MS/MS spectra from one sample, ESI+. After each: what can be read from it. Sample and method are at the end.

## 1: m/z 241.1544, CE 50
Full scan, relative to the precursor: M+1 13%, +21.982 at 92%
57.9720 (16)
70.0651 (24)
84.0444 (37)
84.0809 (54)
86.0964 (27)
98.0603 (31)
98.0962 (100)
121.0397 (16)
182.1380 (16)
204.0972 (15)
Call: Ion formula C12H21N2O3+; adduct and structure open. RT = 777 s.
Annotated peaks: 121.0397 C6H5N2O+; 98.0962 C6H12N+; 98.0603 C5H8NO+; 86.0964 C5H12N+; 84.0809 C5H10N+; 84.0444 C4H6NO+; 70.0651 C4H8N+

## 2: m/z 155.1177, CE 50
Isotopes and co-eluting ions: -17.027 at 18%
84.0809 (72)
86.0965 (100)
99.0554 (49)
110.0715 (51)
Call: Ion formula C8H15N2O+; adduct and structure open. RT = 777 s.
Annotated peaks: 99.0554 C4H7N2O+; 86.0965 C5H12N+; 84.0809 C5H10N+

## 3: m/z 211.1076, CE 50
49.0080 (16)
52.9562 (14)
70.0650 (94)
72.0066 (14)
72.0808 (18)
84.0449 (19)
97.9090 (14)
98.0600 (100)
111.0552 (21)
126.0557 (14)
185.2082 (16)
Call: Ion formula C10H15N2O3+; adduct and structure open. RT = 778 s.
Annotated peaks: 126.0557 C6H8NO2+; 111.0552 C5H7N2O+; 98.0600 C5H8NO+; 84.0449 C4H6NO+; 72.0808 C4H10N+; 70.0650 C4H8N+; 49.0080 C4H+

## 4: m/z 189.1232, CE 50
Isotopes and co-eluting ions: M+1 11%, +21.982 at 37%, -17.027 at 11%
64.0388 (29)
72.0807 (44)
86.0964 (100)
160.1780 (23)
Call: Ion formula C8H17N2O3+; adduct and structure open. Likely class: Carboxylic acids and derivatives. RT = 778 s.
Annotated peaks: 86.0964 C5H12N+; 72.0807 C4H10N+; 64.0388 CH6NO2+

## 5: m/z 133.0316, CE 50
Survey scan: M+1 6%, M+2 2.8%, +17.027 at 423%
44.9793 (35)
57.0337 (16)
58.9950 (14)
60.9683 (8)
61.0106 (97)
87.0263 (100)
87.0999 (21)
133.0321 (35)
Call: Ion formula C5H9O2S+; adduct and structure open. RT = 779 s.
Annotated peaks: 133.0321 C5H9O2S+ precursor; 87.0263 C4H7S+; 61.0106 C2H5S+; 58.9950 C2H3S+; 57.0337 C3H5O+; 44.9793 CHS+

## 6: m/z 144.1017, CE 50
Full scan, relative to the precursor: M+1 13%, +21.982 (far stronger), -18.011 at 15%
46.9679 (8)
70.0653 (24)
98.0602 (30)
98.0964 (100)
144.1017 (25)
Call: Ion formula C7H14NO2+; adduct and structure open. Likely class: Carboxylic acids and derivatives. RT = 778 s.
Annotated peaks: 144.1017 C7H14NO2+ precursor; 98.0964 C6H12N+; 98.0602 C5H8NO+; 70.0653 C4H8N+

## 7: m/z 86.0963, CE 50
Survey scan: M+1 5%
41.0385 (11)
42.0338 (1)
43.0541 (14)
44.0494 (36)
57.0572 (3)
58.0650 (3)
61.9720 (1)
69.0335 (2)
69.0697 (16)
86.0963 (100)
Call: Ion formula C5H12N+; adduct and structure open. Possibly formed in the source. RT = 780 s.
Annotated peaks: 86.0963 C5H12N+ precursor; 69.0697 C5H9+; 58.0650 C3H8N+; 44.0494 C2H6N+; 43.0541 C3H7+; 41.0385 C3H5+

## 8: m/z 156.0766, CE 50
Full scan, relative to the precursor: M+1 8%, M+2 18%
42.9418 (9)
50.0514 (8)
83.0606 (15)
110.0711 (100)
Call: Ion formula C6H10N3O2+; adduct and structure open. Likely class: Carboxylic acids and derivatives. Possibly formed in the source. RT = 777 s.
Annotated peaks: 110.0711 C5H8N3+; 83.0606 C4H7N2+

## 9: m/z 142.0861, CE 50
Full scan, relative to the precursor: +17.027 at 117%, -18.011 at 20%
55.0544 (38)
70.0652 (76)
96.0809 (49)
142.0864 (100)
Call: Ion formula C7H12NO2+; adduct and structure open. RT = 778 s.
Annotated peaks: 142.0864 C7H12NO2+ precursor; 96.0809 C6H10N+; 70.0652 C4H8N+; 55.0544 C4H7+

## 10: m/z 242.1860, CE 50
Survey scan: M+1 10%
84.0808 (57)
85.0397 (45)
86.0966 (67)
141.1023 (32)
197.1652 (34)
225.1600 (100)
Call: Likely formula C12H23N3O2 ([M+H]+, ion C12H24N3O2+). RT = 778 s.
Annotated peaks: 225.1600 C12H21N2O2+; 197.1652 C11H21N2O+; 141.1023 C7H13N2O+; 86.0966 C5H12N+; 85.0397 C3H5N2O+; 84.0808 C5H10N+
Ranked candidates for C12H23N3O2 [M+H]+: 3-(4-aminobutyl)-6-(2-methylpropyl)piperazine-2,5-dione, CC(C)CC1NC(=O)C(CCCCN)NC1=O (0.34); 3-(4-aminobutyl)-6-[(2S)-butan-2-yl]piperazine-2,5-dione, CCC(C)C1NC(=O)C(CCCCN)NC1=O (in silico) (0.12); none of these (0.54)

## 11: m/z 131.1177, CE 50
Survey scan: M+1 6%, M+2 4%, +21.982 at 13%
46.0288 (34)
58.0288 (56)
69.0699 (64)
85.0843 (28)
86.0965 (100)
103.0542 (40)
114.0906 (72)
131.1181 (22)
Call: Likely formula C6H14N2O ([M+H]+, ion C6H15N2O+). Likely class: Carboxylic acids and derivatives. RT = 778 s.
Annotated peaks: 131.1181 C6H15N2O+ precursor; 114.0906 C6H12NO+; 86.0965 C5H12N+; 69.0699 C5H9+; 58.0288 C2H4NO+; 46.0288 CH4NO+
Ranked candidates for C6H14N2O [M+H]+: N-(5-aminopentyl)formamide, NCCCCCNC=O (0.45); none of these (0.55)

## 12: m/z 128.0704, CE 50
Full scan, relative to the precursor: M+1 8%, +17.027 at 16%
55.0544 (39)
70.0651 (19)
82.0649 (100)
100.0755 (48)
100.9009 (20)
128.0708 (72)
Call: Likely formula C6H9NO2 ([M+H]+, ion C6H10NO2+). RT = 778 s.
Annotated peaks: 128.0708 C6H10NO2+ precursor; 100.0755 C5H10NO+; 82.0649 C5H8N+; 70.0651 C4H8N+; 55.0544 C4H7+

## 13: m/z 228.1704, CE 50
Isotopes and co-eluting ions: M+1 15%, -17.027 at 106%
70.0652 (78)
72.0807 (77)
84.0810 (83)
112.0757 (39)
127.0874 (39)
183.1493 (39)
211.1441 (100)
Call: Ion formula C11H22N3O2+; adduct and structure open. RT = 779 s.
Annotated peaks: 211.1441 C11H19N2O2+; 183.1493 C10H19N2O+; 127.0874 C6H11N2O+; 112.0757 C6H10NO+; 84.0810 C5H10N+; 72.0807 C4H10N+; 70.0652 C4H8N+

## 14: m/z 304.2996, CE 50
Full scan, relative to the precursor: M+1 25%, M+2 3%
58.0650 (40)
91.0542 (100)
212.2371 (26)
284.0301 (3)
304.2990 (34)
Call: [M]+ of C21H38N: Benzododecinium, CCCCCCCCCCCC[N+](C)(C)Cc1ccccc1, or an isomer much like it. Likely class: Benzene and substituted derivatives. RT = 777 s.
Annotated peaks: 304.2990 C21H38N+ precursor; 212.2371 C14H30N+; 91.0542 C7H7+; 58.0650 C3H8N+
Ranked candidates for C21H38N [M]+: Benzododecinium, CCCCCCCCCCCC[N+](C)(C)Cc1ccccc1 (0.97); none of these (0.03)

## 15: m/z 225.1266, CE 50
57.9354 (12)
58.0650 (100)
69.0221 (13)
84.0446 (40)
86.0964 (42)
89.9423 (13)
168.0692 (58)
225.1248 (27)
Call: Ion formula C8H21N2O3S+; adduct and structure open. Likely class: Organic sulfonic acids and derivatives. RT = 776 s.
Annotated peaks: 225.1248 C8H21N2O3S+ precursor; 168.0692 C5H14NO3S+; 86.0964 C5H12N+; 84.0446 C4H6NO+; 58.0650 C3H8N+
Ranked candidates for C8H21N2O3S [M]+: 3-aminopropyl-dimethyl-(3-sulfopropyl)azanium, C[N+](C)(CCCN)CCCS(=O)(=O)O (0.30); none of these (0.70)

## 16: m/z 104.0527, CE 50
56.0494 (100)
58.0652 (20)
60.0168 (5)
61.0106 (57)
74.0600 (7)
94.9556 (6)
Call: Likely formula C4H9NS ([M+H]+, ion C4H10NS+). RT = 777 s.
Annotated peaks: 61.0106 C2H5S+; 58.0652 C3H8N+; 56.0494 C3H6N+
Ranked candidates for C4H9NS [M+H]+: CSCCC=N (in silico) (0.17); 1-(methylsulfanylmethyl)aziridine, CSCN1CC1 (0.10); N-(methylsulfanylmethyl)ethenamine, C=CNCSC (0.05); none of these (0.68)

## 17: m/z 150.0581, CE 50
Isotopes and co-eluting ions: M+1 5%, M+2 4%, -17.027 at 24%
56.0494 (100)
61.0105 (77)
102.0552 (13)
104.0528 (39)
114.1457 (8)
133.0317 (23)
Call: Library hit: Methionine; C5H11NO2S; [M+H]+; CSCCC(N)C(=O)O. RT = 779 s.
Annotated peaks: 133.0317 C5H9O2S+; 104.0528 C4H10NS+; 102.0552 C4H8NO2+; 61.0105 C2H5S+; 56.0494 C3H6N+

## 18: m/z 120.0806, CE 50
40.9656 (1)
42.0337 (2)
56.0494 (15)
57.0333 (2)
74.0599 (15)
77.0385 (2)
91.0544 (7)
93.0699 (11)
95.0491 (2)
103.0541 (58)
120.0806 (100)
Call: Ion formula C8H10N+; adduct and structure open. Possibly formed in the source. RT = 777 s.
Annotated peaks: 120.0806 C8H10N+ precursor; 103.0541 C8H7+; 93.0699 C7H9+; 91.0544 C7H7+; 56.0494 C3H6N+

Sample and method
Sample origin: Escherichia coli
Instrument: Thermo Orbitrap Exploris 240
Material: culture supernatant
Dose: 4x MIC
Strain: clinical isolate
Time: 4 h
Data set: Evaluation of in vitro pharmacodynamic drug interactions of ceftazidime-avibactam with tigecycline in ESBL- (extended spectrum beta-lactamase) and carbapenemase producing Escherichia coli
